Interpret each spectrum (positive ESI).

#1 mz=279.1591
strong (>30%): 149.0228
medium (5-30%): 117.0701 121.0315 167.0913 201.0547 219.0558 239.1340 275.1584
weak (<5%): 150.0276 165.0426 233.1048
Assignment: Likely formula C16H22O4 ([M+H]+, ion C16H23O4+). Class: Benzene and substituted derivatives. RT 387 s.
Ranked candidates for C16H22O4 [M+H]+: 30% Dibutyl phthalate, CCCCOC(=O)c1ccccc1C(=O)OCCCC; 6% Diisobutyl phthalate, CC(C)COC(=O)c1ccccc1C(=O)OCC(C)C; 64% something else
Annotated peaks: 117.0701: C9H9+; 149.0228: C8H5O3+

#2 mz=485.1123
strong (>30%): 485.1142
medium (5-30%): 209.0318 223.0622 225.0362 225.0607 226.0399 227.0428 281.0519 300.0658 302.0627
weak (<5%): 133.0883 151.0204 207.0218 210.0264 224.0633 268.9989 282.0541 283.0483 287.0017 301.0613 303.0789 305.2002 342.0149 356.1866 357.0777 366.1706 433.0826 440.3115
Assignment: The ion is C23H21F3N2NaO3S+. This ion alone may not settle the call. RT 429 s.
Annotated peaks: 225.0607: C9H9F3N2Na+; 485.1142: precursor

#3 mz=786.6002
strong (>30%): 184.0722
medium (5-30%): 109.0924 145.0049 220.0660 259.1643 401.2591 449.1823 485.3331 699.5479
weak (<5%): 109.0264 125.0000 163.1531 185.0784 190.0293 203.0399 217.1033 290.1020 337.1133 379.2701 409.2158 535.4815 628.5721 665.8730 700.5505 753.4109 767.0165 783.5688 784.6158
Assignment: PC 36:2, C44H84NO8P, [M+H]+; phosphatidylcholine by its class-specific fragments. Sum composition; the individual chains are not resolved. RT 454 s.
Annotated peaks: 125.0000: C2H6O4P+; 145.0049: C5H6O3P+; 184.0722: C5H15NO4P+; 535.4815: C31H68O4P+

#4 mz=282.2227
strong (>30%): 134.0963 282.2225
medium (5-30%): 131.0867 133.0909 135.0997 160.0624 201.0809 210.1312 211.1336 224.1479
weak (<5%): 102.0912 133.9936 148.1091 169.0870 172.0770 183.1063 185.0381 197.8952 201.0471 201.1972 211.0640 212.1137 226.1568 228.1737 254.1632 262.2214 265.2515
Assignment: Likely formula C20H27N ([M+H]+, ion C20H28N+). RT 459 s.
Annotated peaks: 131.0867: C10H11+; 134.0963: C9H12N+; 228.1737: C16H22N+ loss of C4H6; 282.2225: precursor

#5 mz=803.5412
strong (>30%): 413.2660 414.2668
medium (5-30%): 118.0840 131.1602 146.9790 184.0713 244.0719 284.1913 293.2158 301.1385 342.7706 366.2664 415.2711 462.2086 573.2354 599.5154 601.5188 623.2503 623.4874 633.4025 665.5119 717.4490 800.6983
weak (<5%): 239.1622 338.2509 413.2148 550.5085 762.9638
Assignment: The ion is C48H76NaO8+. RT 508 s.
Annotated peaks: 239.1622: C12H24NaO3+

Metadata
MS platform: maXis
Method: UPLC C18 reversed phase, maXis Q-TOF, ESI positive
Run type: blank
Study: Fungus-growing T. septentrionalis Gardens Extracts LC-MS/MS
